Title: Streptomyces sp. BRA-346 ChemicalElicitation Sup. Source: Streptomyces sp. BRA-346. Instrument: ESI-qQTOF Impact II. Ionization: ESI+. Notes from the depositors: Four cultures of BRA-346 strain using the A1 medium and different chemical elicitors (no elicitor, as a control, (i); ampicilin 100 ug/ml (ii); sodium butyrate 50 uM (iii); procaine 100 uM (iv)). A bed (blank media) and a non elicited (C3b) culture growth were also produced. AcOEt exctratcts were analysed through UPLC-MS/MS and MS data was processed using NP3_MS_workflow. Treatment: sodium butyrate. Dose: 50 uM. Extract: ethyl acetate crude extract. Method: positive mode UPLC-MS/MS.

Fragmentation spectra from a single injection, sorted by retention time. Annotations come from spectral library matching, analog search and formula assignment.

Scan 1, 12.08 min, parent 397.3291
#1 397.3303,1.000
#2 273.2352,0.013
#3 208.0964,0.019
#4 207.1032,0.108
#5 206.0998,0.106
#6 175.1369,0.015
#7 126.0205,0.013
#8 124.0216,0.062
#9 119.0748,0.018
Unassigned.

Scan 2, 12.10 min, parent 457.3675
#1 457.3693,0.314 (C30H49O3+ (precursor))
#2 440.3597,0.239
#3 439.3582,1.000 (C30H47O2+ (H2O lost))
#4 411.3663,0.091
#5 315.1829,0.068
#6 301.2177,0.057 (C20H29O2+)
#7 245.2328,0.063
#8 175.1475,0.119
#9 137.1346,0.073
#10 135.1175,0.074 (C10H15+)
#11 133.1010,0.102 (C10H13+)
#12 123.1177,0.228 (C9H15+)
#13 121.1021,0.093 (C9H13+)
#14 109.1022,0.138 (C8H13+)
#15 107.0852,0.102 (C8H11+)
#16 105.0720,0.090
#17 95.0858,0.179 (C7H11+)
#18 81.0708,0.068 (C6H9+)
Composition C30H49O3+; not identified further. (p = 1.00).
Candidates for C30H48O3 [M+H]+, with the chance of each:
- Bryonolic acid, CC1(C(=O)O)CCC2(C)CCC3(C)C4=C(CCC3(C)C2C1)C1(C)CCC(O)C(C)(C)C1CC4 0.11
- Masticadienolic acid, CC(=CCCC(C)C1CCC2(C)C3=CCC4C(C)(C)C(O)CCC4(C)C3CCC12C)C(=O)O 0.04
- Ganoderique acid Z, CC(=CCCC(C)C1CCC2(C)C3=C(CCC12C)C1(C)CCC(O)C(C)(C)C1CC3)C(=O)O 0.04
- none of these 0.81

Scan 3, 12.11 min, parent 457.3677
#1 457.3662,0.450 (C30H49O3+ (precursor))
#2 440.3607,0.292
#3 439.3580,1.000 (C30H47O2+ (H2O lost))
#4 411.3589,0.086
#5 315.1769,0.061
#6 243.2129,0.058 (C18H27+)
#7 221.1530,0.056
#8 189.1655,0.064 (C14H21+)
#9 161.1304,0.055
#10 137.1334,0.103 (C10H17+)
#11 133.1005,0.055
#12 123.1160,0.066
#13 121.1012,0.066 (C9H13+)
#14 119.0856,0.049 (C9H11+)
#15 109.1002,0.078
#16 107.0856,0.073 (C8H11+)
#17 95.0855,0.132 (C7H11+)
#18 81.0703,0.056 (C6H9+)
C30H49O3+; most likely C30H48O3 as [M+H]+. No structure assigned. (p = 0.95).
Candidates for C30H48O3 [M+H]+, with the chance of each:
- Bryonolic acid, CC1(C(=O)O)CCC2(C)CCC3(C)C4=C(CCC3(C)C2C1)C1(C)CCC(O)C(C)(C)C1CC4 0.22
- Beta-Peltoboykinolic Acid, CC1(C)CCC2(C)CCC3(C(=O)O)C(=CCC4C5(C)CCC(O)C(C)(C)C5CCC43C)C2C1 0.11
- Polpunonic acid, CC1C(=O)CCC2C1(C)CCC1C2(C)CCC2(C)C3CC(C)(C(=O)O)CCC3(C)CCC12C 0.07
- Katonic acid, CC1(C(=O)O)CCC2(C)CCC3(C)C(=CCC4C5(C)CCC(O)C(C)(C)C5CCC43C)C2C1 0.05
- none of these 0.55

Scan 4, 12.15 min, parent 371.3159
#1 148.0690,0.057
#2 147.0656,0.839 (C6H11O4+)
#3 130.0595,0.042
#4 129.0550,1.000 (C6H9O3+)
#5 111.0447,0.233 (C6H7O2+)
#6 101.0602,0.426 (C5H9O2+)
#7 83.0500,0.049
#8 71.0855,0.051 (C5H11+)
#9 57.0706,0.039 (C4H9+ from *CCCC)
C22H42O4, seen as [M+H]+. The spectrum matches Di(2-ethylhexyl) adipate, CCCCC(CC)COC(=O)CCCCC(=O)OCC(CC)CCCC (MSI level 2).

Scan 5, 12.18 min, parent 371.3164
#1 148.0706,0.062
#2 147.0661,1.000 (C6H11O4+)
#3 130.0587,0.034
#4 129.0553,0.839 (C6H9O3+)
#5 111.0451,0.207 (C6H7O2+)
#6 101.0607,0.444 (C5H9O2+)
#7 83.0494,0.060
#8 71.0866,0.061 (C5H11+)
#9 57.0711,0.031 (C4H9+ from *CCCC)
C22H42O4, seen as [M+H]+. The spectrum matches Di(2-ethylhexyl) adipate, CCC(CCCC)COC(=O)CCCCC(=O)OCC(CC)CCCC (MSI level 2).

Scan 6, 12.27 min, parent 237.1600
#1 164.0706,0.271 (C9H10NO2+ from *CCOC(=O)c1ccc(N)cc1)
#2 163.0864,0.064
#3 121.0483,0.073
#4 120.0452,1.000 (C7H6NO+ from *C(=O)c1ccc(N)cc1)
#5 110.0600,0.054
#6 101.1150,0.073
#7 100.1128,0.788 (C6H14N+)
#8 92.0490,0.139 (C6H6N+)
[M+H]+, C13H20N2O2, CCN(CC)CCOC(=O)c1ccc(N)cc1, Procaine [level 2]

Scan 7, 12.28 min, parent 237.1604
#1 164.0713,0.271 (C9H10NO2+ from *CCOC(=O)c1ccc(N)cc1)
#2 163.0881,0.137
#3 121.0490,0.098
#4 120.0451,1.000 (C7H6NO+ from *C(=O)c1ccc(N)cc1)
#5 100.1124,0.623 (C6H14N+)
#6 92.0512,0.152
Putatively Procaine (C13H20N2O2, [M+H]+): CCN(CC)CCOC(=O)c1ccc(N)cc1

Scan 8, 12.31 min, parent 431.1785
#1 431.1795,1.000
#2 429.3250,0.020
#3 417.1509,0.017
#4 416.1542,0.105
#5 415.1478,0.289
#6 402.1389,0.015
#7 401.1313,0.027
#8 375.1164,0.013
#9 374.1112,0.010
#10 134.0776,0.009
Not annotated.

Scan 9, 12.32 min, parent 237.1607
#1 164.0719,0.245 (C9H10NO2+ from *CCOC(=O)c1ccc(N)cc1)
#2 163.0887,0.138
#3 121.0490,0.054
#4 120.0456,1.000 (C7H6NO+ from *C(=O)c1ccc(N)cc1)
#5 100.1131,0.548 (C6H14N+)
#6 92.0502,0.192 (C6H6N+)
#7 72.0811,0.055 (C4H10N+ from *N(CC)CC)
Procaine, C13H20N2O2, [M+H]+, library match (level 2). SMILES CCN(CC)CCOC(=O)c1ccc(N)cc1

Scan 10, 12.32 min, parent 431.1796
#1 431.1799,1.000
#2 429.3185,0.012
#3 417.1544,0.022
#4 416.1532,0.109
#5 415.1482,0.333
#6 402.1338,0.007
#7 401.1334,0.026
No annotation.

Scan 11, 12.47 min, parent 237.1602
#1 164.0711,0.156 (C9H10NO2+ from *CCOC(=O)c1ccc(N)cc1)
#2 163.0859,0.111
#3 121.0481,0.052
#4 120.0460,1.000
#5 110.0620,0.071
#6 100.1126,0.650 (C6H14N+)
#7 92.0499,0.195 (C6H6N+)
Neutral formula C13H20N2O2 ([M+H]+); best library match Procaine, SMILES CCN(CC)CCOC(=O)c1ccc(N)cc1.

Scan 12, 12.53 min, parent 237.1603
#1 165.0802,0.049
#2 164.0721,0.277 (C9H10NO2+ from *CCOC(=O)c1ccc(N)cc1)
#3 163.0874,0.180
#4 121.0494,0.051
#5 120.0456,1.000 (C7H6NO+ from *C(=O)c1ccc(N)cc1)
#6 110.0606,0.057
#7 100.1128,0.570 (C6H14N+)
#8 92.0507,0.132 (C6H6N+)
C13H20N2O2, seen as [M+H]+. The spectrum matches Procaine, CCN(CC)CCOC(=O)c1ccc(N)cc1 (MSI level 2).

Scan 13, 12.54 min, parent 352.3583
#1 352.3581,1.000 (C23H46NO+ (precursor))
#2 270.2814,0.302 (C17H36NO+ (C6H10 lost))
#3 116.1088,0.039
#4 88.0752,0.054 (C4H10NO+)
Composition C23H46NO+; not identified further. (p = 0.91).
Candidates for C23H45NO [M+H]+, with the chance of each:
- N-cyclohexylheptadecanamide, CCCCCCCCCCCCCCCCC(=O)NC1CCCCC1 0.37
- none of these 0.63

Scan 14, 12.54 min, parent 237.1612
#1 164.0712,0.134 (C9H10NO2+ from *CCOC(=O)c1ccc(N)cc1)
#2 163.0880,0.172
#3 121.0513,0.051
#4 120.0451,1.000 (C7H6NO+ from *C(=O)c1ccc(N)cc1)
#5 100.1128,0.529 (C6H14N+)
#6 92.0501,0.104 (C6H6N+)
[M+H]+, C13H20N2O2, CCN(CC)CCOC(=O)c1ccc(N)cc1, Procaine [level 2]

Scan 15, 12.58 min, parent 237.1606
#1 164.0747,0.123
#2 163.0881,0.133
#3 121.0513,0.053
#4 120.0461,1.000
#5 110.0604,0.051
#6 100.1128,0.437 (C6H14N+)
#7 92.0502,0.133 (C6H6N+)
Level 2: Procaine | C13H20N2O2 | [M+H]+ | CCN(CC)CCOC(=O)c1ccc(N)cc1 A positional isomer or stereoisomer could give the same spectrum.

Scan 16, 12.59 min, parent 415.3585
#1 415.3571,1.000 (C28H47O2+ (precursor))
#2 397.3522,0.035
#3 379.3365,0.030 (C28H43+ (2 H2O lost))
#4 271.1545,0.051
#5 176.0533,0.029
#6 175.1117,0.037 (C12H15O+)
#7 163.1486,0.031 (C12H19+)
#8 133.1061,0.036
#9 123.1199,0.044
#10 117.0677,0.028
#11 109.1016,0.075 (C8H13+)
#12 95.0862,0.111 (C7H11+)
#13 93.0695,0.050 (C7H9+)
#14 83.0852,0.027 (C6H11+)
#15 81.0711,0.083 (C6H9+)
#16 79.0543,0.044 (C6H7+)
#17 71.0859,0.027 (C5H11+)
Composition C28H47O2+; not identified further. (p = 0.93).
Candidates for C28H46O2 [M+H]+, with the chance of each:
- CC1CCC2(C)C(=CC(=O)C3C2CCC2(C)C(C(C)CCCC(C)(C)O)CCC32)C1 0.16
- CC(C)C(C)CCC(C)C1CCC2C3CCC4CC(=O)CCC4(C)C3C(=O)CC12C 0.11
- zymosterol intermediate 1a, CC(C)=CCCC(C)C1CCC2C3=C(CCC21C)C1(C)CCC(O)C(CO)C1CC3 0.08
- 7-Ketocampesterol, CC(C)C(C)CCC(C)C1CCC2C3C(=O)C=C4CC(O)CCC4(C)C3CCC12C 0.06
- none of these 0.59

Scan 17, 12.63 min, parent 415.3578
#1 415.3573,1.000 (C28H47O2+ (precursor))
#2 340.3614,0.032
#3 185.1314,0.039
#4 173.1340,0.031 (C13H17+)
#5 157.1037,0.030
#6 145.1010,0.044 (C11H13+)
#7 135.1167,0.039 (C10H15+)
#8 119.0865,0.038 (C9H11+)
#9 107.0866,0.053 (C8H11+)
#10 105.0705,0.066 (C8H9+)
#11 97.1007,0.040 (C7H13+)
#12 95.0858,0.167 (C7H11+)
#13 93.0696,0.065 (C7H9+)
#14 91.0566,0.039
#15 81.0710,0.158 (C6H9+)
#16 71.0857,0.034 (C5H11+)
Composition C28H47O2+; not identified further. (p = 0.93).
Candidates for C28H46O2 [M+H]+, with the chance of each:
- C=C1C(=CC=C2CCCC3(C)C2CCC3C(C)CCC(C)C(C)C)CC(O)CC1O 0.13
- C=C1C(=CC=C2CCC3(C)C(CCC3C(C)CCC(C)C(C)C)C2)CC(O)CC1O 0.09
- CC(C)C(C)CCC(C)C1CCC2C3CCC4CC(=O)C=CC4(C)C3CC(O)C12C 0.09
- 24-methylene-cholest-5-en-3beta,19-diol, C=C(CCC(C)C1CCC2C3CC=C4CC(O)CCC4(CO)C3CCC12C)C(C)C 0.06
- CC(C)C(C)CCC(C)C1CCC2C3CC(=O)C4=CC(O)CCC4(C)C3CCC12C 0.05
- none of these 0.58

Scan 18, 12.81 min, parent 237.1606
#1 164.0711,0.351 (C9H10NO2+ from *CCOC(=O)c1ccc(N)cc1)
#2 163.0867,0.113
#3 157.1755,0.053
#4 121.0481,0.096
#5 120.0454,1.000 (C7H6NO+ from *C(=O)c1ccc(N)cc1)
#6 100.1127,0.908 (C6H14N+)
#7 92.0508,0.196 (C6H6N+)
[M+H]+ of Procaine (C13H20N2O2); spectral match. CCN(CC)CCOC(=O)c1ccc(N)cc1

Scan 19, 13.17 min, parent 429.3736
#1 429.3740,1.000 (C29H49O2+ (precursor))
#2 175.1121,0.056 (C12H15O+)
#3 161.0954,0.049
#4 159.1162,0.083
#5 147.1159,0.079
#6 119.0891,0.041
#7 109.1010,0.057 (C8H13+)
#8 107.0859,0.120 (C8H11+)
#9 97.0661,0.041 (C6H9O+)
#10 95.0865,0.222 (C7H11+)
#11 93.0700,0.084 (C7H9+)
#12 81.0700,0.096 (C6H9+)
#13 69.0705,0.040 (C5H9+)
#14 57.0696,0.039 (C4H9+)
C29H49O2+; most likely C29H48O2 as [M+H]+. No structure assigned. Class: Steroids and steroid derivatives. (p = 0.94).
Candidates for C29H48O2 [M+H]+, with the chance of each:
- Stigmastane-3,6-dione, CCC(CCC(C)C1CCC2C3CC(=O)C4CC(=O)CCC4(C)C3CCC12C)C(C)C 0.30
- CCC(CCC(C)C1CCC2C3C(=O)C=C4CC(O)CCC4(C)C3CCC12C)C(C)C 0.20
- CCC(CCC(C)C1CCC2C3C(=O)C(=O)C4CCCCC4(C)C3CCC12C)C(C)C 0.04
- none of these 0.46

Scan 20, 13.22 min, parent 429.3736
#1 429.3734,1.000 (C29H49O2+ (precursor))
#2 411.3641,0.024 (C29H47O+ (H2O lost))
#3 269.2011,0.023
#4 175.1121,0.067 (C12H15O+)
#5 173.0997,0.021
#6 161.0966,0.026 (C11H13O+)
#7 159.1189,0.034
#8 157.1017,0.034 (C12H13+)
#9 149.0984,0.025
#10 145.1025,0.048 (C11H13+)
#11 131.0896,0.021
#12 125.0681,0.021
#13 121.1019,0.022 (C9H13+)
#14 109.1011,0.051 (C8H13+)
#15 105.0703,0.025 (C8H9+)
#16 95.0861,0.139 (C7H11+)
#17 81.0701,0.062 (C6H9+)
#18 79.0555,0.022 (C6H7+)
Composition C29H49O2+; not identified further. (p = 0.99)
